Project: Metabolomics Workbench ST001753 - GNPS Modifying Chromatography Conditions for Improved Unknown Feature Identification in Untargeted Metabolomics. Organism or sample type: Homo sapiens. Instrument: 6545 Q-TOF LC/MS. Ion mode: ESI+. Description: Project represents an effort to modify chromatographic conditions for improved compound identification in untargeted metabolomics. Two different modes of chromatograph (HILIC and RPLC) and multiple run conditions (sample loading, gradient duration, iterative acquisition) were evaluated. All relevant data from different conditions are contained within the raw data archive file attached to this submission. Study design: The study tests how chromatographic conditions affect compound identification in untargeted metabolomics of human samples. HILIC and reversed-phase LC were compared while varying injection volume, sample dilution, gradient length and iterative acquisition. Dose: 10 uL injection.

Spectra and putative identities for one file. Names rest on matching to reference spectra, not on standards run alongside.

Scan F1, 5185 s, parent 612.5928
VS [50-100%]: 311.2937 [C20H39O2+],612.5910 [C38H78NO4+ precursor]. M [4-15%]: 279.2305,283.2622 [C18H35O2+],312.2960.
Assignment: Composition C38H78NO4+; not identified further. Confidence 0.94.
Ranked candidates for C38H74O4 [M+NH4]+: 0.30 Glycol distearate, CCCCCCCCCCCCCCCCCC(=O)OCCOC(=O)CCCCCCCCCCCCCCCCC; 0.70 something else

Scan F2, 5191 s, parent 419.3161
VS [50-100%]: 57.0703 [C4H9+],71.0859 [C5H11+],85.1012 [C6H13+],149.0235 [C8H5O3+]. M [4-15%]: 43.0549 [C3H7+],86.0986,184.0733,341.1779.
Assignment: [M+H]+, C26H42O4, CC(CCOC(=O)c1ccccc1C(=O)OCCC(C)CC(C)(C)C)CC(C)(C)C, Bis(3,5,5-trimethylhexyl) phthalate [level 2] Isomers are not excluded.

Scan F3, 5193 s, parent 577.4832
VS [50-100%]: 559.4706 [C36H63O4+ (H2O lost)]. S [15-50%]: 405.3712 [C27H49O2+],419.3871 [C28H51O2+],449.3625 [C28H49O4+],523.4484,541.4603 [C36H61O3+ (2 H2O lost)]. M [4-15%]: 67.0545 [C5H7+],81.0697 [C6H9+],95.0855 [C7H11+],97.1012 [C7H13+],265.2166 [C17H29O2+],279.2322 [C18H31O2+],435.3457 [C27H47O4+],560.4763.
Assignment: Ion formula probably C36H65O5+. Confidence 0.79.

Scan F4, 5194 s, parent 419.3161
VS [50-100%]: 57.0704 [C4H9+],71.0861 [C5H11+],85.1014 [C6H13+],149.0234 [C8H5O3+]. S [15-50%]: 43.0548 [C3H7+],184.0731,341.1789. M [4-15%]: 86.0968,167.0334 [C8H7O4+],342.1823,343.1943.
Assignment: [M+H]+, C26H42O4, CC(CCOC(=O)c1ccccc1C(=O)OCCC(C)CC(C)(C)C)CC(C)(C)C, Bis(3,5,5-trimethylhexyl) phthalate [level 2] Isomers are not excluded.

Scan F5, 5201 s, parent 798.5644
VS [50-100%]: 184.0734 [C5H15NO4P+],780.5533 [C44H79NO8P+ (H2O lost)]. S [15-50%]: 781.5560. M [4-15%]: 798.5616 [C44H81NO9P+ precursor].
Assignment: [M+H]+ of PC 36:4;O, C44H80NO9P. Confidence 0.93.

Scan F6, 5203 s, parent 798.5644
VS [50-100%]: 184.0732 [C5H15NO4P+],780.5529 [C44H79NO8P+ (H2O lost)]. S [15-50%]: 781.5547,798.5624 [C44H81NO9P+ precursor].
Assignment: [M+H]+ of PC 36:4;O, C44H80NO9P. Confidence 0.94.

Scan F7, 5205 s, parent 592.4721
VS [50-100%]: 104.1072 [C5H14NO+],592.4693 [C32H67NO6P+ precursor]. M [4-15%]: 184.0736 [C5H15NO4P+].
Assignment: [M+H]+ of LPC O-24:1, C32H66NO6P. Confidence 0.94.

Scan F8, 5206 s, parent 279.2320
VS [50-100%]: 67.0548 [C5H7+],81.0701 [C6H9+],95.0858 [C7H11+]. S [15-50%]: 109.1008 [C8H13+],123.1169 [C9H15+],135.1168 [C10H15+],219.1737 [C15H23O+ (C3H8O lost)]. M [4-15%]: 55.0546 [C4H7+],57.0703 [C4H9+],69.0702 [C5H9+],93.0706 [C7H9+],107.0844,137.1315 [C10H17+],173.1311.
Assignment: Composition C18H31O2+; not identified further. Likely class: Fatty Acyls. Confidence 1.00.

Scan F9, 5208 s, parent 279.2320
VS [50-100%]: 67.0545 [C5H7+],81.0698 [C6H9+],95.0855 [C7H11+]. S [15-50%]: 93.0700 [C7H9+],107.0859 [C8H11+],109.1022,219.1746 [C15H23O+ (C3H8O lost)]. M [4-15%]: 55.0540 [C4H7+],57.0698 [C4H9+],69.0700 [C5H9+],119.0849 [C9H11+],121.1013 [C9H13+],123.1161 [C9H15+],135.1173 [C10H15+].
Assignment: Composition C18H31O2+; not identified further. Likely class: Fatty Acyls. Confidence 1.00.

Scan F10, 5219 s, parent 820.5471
VS [50-100%]: 820.5438 [C44H80NNaO9P+ precursor]. S [15-50%]: 761.4709 [C41H71NaO9P+ (C3H9N lost)]. M [4-15%]: 86.0962 [C5H12N+],637.4807. W [0-4%]: 184.0709,762.4690 [C40H70NNaO9P+ (C4H10 lost)].
Assignment: C44H80NNaO9P+; most likely C44H80NO9P as [M+Na]+. No structure assigned. Likely class: Glycerophospholipids. Confidence 0.94.

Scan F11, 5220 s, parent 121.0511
VS [50-100%]: 94.0400 [C4H4N3+ (HCN lost)],121.0506 [C5H5N4+ precursor]. S [15-50%]: 67.0292 [C3H3N2+ (C2H2N2 lost)]. W [0-4%]: 52.0185 [C3H2N+ (C2H3N3 lost)].
Assignment: [M+H]+ of Purine (C5H4N4); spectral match. c1ncc2nc[nH]c2n1

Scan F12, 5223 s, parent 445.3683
VS [50-100%]: 57.0697 [C4H9+],69.0700 [C5H9+],71.0860 [C5H11+],81.0703 [C6H9+],83.0861 [C6H11+],139.0750 [C8H11O2+]. S [15-50%]: 85.1013 [C6H13+],95.0861 [C7H11+],97.1010 [C7H13+],109.1016 [C8H13+],111.1166 [C8H15+],165.0904 [C10H13O2+],307.3000 [C21H39O+],445.3659 [C29H49O3+ precursor].
Assignment: Composition C29H49O3+; not identified further. Confidence 0.98.

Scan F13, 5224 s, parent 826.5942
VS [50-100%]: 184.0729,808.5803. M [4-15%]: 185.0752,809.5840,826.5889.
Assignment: Unassigned.

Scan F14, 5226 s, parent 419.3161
VS [50-100%]: 57.0702 [C4H9+],71.0859 [C5H11+],85.1014 [C6H13+],149.0231 [C8H5O3+]. S [15-50%]: 43.0549 [C3H7+].
Assignment: [M+H]+, C26H42O4, CC(CCOC(=O)c1ccccc1C(=O)OCCC(C)CC(C)(C)C)CC(C)(C)C, Bis(3,5,5-trimethylhexyl) phthalate [level 2] Stereochemistry is not determined.

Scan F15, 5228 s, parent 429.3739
VS [50-100%]: 165.0910 [C10H13O2+]. S [15-50%]: 57.0702 [C4H9+],163.1113 [C11H15O+],429.3723 [C29H49O2+ precursor]. M [4-15%]: 71.0857 [C5H11+],85.1013 [C6H13+],95.0854 [C7H11+],149.0957 [C10H13O+],175.1112 [C12H15O+],177.0904 [C11H13O2+],191.1063 [C12H15O2+],205.1220 [C13H17O2+],219.1373 [C14H19O2+],233.1528 [C15H21O2+].
Assignment: Composition C29H49O2+; not identified further. Likely class: Prenol lipids. Confidence 0.99.

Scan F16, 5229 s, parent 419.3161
VS [50-100%]: 57.0703 [C4H9+],71.0859 [C5H11+],149.0231 [C8H5O3+]. S [15-50%]: 85.1012 [C6H13+]. M [4-15%]: 43.0545 [C3H7+].
Assignment: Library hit: Bis(3,5,5-trimethylhexyl) phthalate; C26H42O4; [M+H]+; CC(CCOC(=O)c1ccccc1C(=O)OCCC(C)CC(C)(C)C)CC(C)(C)C. Isomers are not excluded.

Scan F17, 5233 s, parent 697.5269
VS [50-100%]: 638.4525 [C34H66NNaO6P+ (C3H9N lost)],697.5256 [C37H75N2NaO6P+ precursor]. S [15-50%]: 514.4590 [C32H61NNaO2+]. M [4-15%]: 86.0964 [C5H12N+],639.4549. W [0-4%]: 146.9816 [C2H5NaO4P+].
Assignment: [M+Na]+ of SM 32:1;O2, C37H75N2O6P. Confidence 0.92.

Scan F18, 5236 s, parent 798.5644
VS [50-100%]: 184.0728 [C5H15NO4P+],780.5522 [C44H79NO8P+ (H2O lost)]. S [15-50%]: 798.5612 [C44H81NO9P+ precursor]. M [4-15%]: 781.5552.
Assignment: [M+H]+ of PC 36:4;O, C44H80NO9P. Confidence 0.93.

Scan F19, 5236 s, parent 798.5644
VS [50-100%]: 184.0729 [C5H15NO4P+],780.5518 [C44H79NO8P+ (H2O lost)]. S [15-50%]: 798.5623 [C44H81NO9P+ precursor]. M [4-15%]: 496.3401 [C24H51NO7P+],781.5529.
Assignment: [M+H]+ of PC 36:4;O, C44H80NO9P. Confidence 0.93.

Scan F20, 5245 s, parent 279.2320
VS [50-100%]: 67.0547 [C5H7+],81.0701 [C6H9+],95.0855 [C7H11+]. S [15-50%]: 109.1015 [C8H13+],219.1735 [C15H23O+ (C3H8O lost)]. M [4-15%]: 69.0703 [C5H9+],79.0548 [C6H7+],83.0854 [C6H11+],93.0698 [C7H9+],105.0692 [C8H9+],121.1004 [C9H13+],135.1172 [C10H15+],137.1321 [C10H17+],149.1338.
Assignment: Composition C18H31O2+; not identified further. Likely class: Fatty Acyls. Confidence 1.00.

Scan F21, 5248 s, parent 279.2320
VS [50-100%]: 67.0545 [C5H7+],81.0700 [C6H9+],95.0854 [C7H11+]. S [15-50%]: 109.1010 [C8H13+],135.1165 [C10H15+],219.1745 [C15H23O+ (C3H8O lost)]. M [4-15%]: 55.0548 [C4H7+],57.0696 [C4H9+],69.0704 [C5H9+],79.0549 [C6H7+],121.1002 [C9H13+],123.1164 [C9H15+],149.0214,163.1125 [C11H15O+].
Assignment: Composition C18H31O2+; not identified further. Likely class: Fatty Acyls. Confidence 1.00.

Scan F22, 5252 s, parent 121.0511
VS [50-100%]: 94.0399 [C4H4N3+ (HCN lost)],121.0506 [C5H5N4+ precursor]. S [15-50%]: 67.0293 [C3H3N2+ (C2H2N2 lost)]. M [4-15%]: 52.0186 [C3H2N+ (C2H3N3 lost)],65.0385.
Assignment: C5H4N4, seen as [M+H]+. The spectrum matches Purine, c1ncc2nc[nH]c2n1 (MSI level 2). Class: Organoheterocyclic compounds > Imidazopyrimidines.

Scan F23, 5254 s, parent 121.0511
VS [50-100%]: 94.0402 [C4H4N3+ (HCN lost)],121.0506 [C5H5N4+ precursor]. S [15-50%]: 67.0295 [C3H3N2+ (C2H2N2 lost)]. M [4-15%]: 52.0183 [C3H2N+ (C2H3N3 lost)],65.0386.
Assignment: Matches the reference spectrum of Purine. Formula C5H4N4, ion [M+H]+, structure c1nc2cncnc2[nH]1.

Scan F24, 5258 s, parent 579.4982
VS [50-100%]: 543.4760 [C36H63O3+ (2 H2O lost)],561.4860 [C36H65O4+ (H2O lost)]. S [15-50%]: 57.0705 [C4H9+],515.4819 [C35H63O2+ (CH2O2 + H2O lost)],525.4648 [C36H61O2+ (3 H2O lost)],544.4806,562.4911. M [4-15%]: 69.0703 [C5H9+],97.1014 [C7H13+],104.1064,123.1171 [C9H15+],279.2324 [C18H31O2+],401.3374,419.3532.
Assignment: Precursor ion composition C36H67O5+; no structure assigned.

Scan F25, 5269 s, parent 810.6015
VS [50-100%]: 184.0731 [C5H15NO4P+],792.5897 [C46H83NO7P+ (H2O lost)]. S [15-50%]: 810.5991 [C46H85NO8P+ precursor]. M [4-15%]: 86.0966 [C5H12N+],793.5903.
Assignment: Level 3: PC 38:4 | C46H84NO8P | [M+H]+. Only the total of carbons and double bonds is known.

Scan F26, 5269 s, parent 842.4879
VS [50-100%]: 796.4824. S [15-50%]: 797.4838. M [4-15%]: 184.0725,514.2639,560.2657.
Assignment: Unknown.

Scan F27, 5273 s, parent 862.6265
VS [50-100%]: 520.5085 [C34H66NO2+]. S [15-50%]: 264.2682 [C18H34N+],844.6130. M [4-15%]: 502.4968 [C34H64NO+],521.5115,538.5186 [C34H68NO3+],845.6151.
Assignment: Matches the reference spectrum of Hex2Cer 18:1;O2/16:0: C46H87NO13, ion [M+H]+.

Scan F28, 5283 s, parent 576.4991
VS [50-100%]: 279.2317 [C18H31O2+]. S [15-50%]: 81.0700 [C6H9+],95.0857 [C7H11+],559.4707 [C36H63O4+ (NH3 lost)]. M [4-15%]: 67.0547 [C5H7+],83.0857 [C6H11+],109.1011 [C8H13+],123.1168 [C9H15+],137.1324 [C10H17+],209.1530 [C13H21O2+],223.1683 [C14H23O2+],243.2107 [C18H27+],261.2218 [C18H29O+],280.2357.
Assignment: C36H66NO4+; most likely C36H62O4 as [M+NH4]+. No structure assigned. Confidence 0.77.
Ranked candidates for C36H62O4 [M+NH4]+: 0.07 CCCCCC=CCC=CCCCCCCCC(=O)OC(C=CC=CCCCCCCCC(=O)O)CCCCC; 0.06 CCCCCC=CCC=CCCCCCCCC(=O)OC(CCCCCCC=CCC=CCCCCC)C(=O)O; 0.87 something else

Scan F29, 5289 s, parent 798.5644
VS [50-100%]: 184.0732 [C5H15NO4P+],798.5626 [C44H81NO9P+ precursor].
Assignment: C44H81NO9P+; most likely C44H80NO9P as [M+H]+. No structure assigned. Likely class: Glycerophospholipids. Confidence 0.92.

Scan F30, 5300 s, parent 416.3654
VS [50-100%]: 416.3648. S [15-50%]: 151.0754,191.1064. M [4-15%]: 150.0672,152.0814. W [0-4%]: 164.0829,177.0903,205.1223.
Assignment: No confident match or formula.
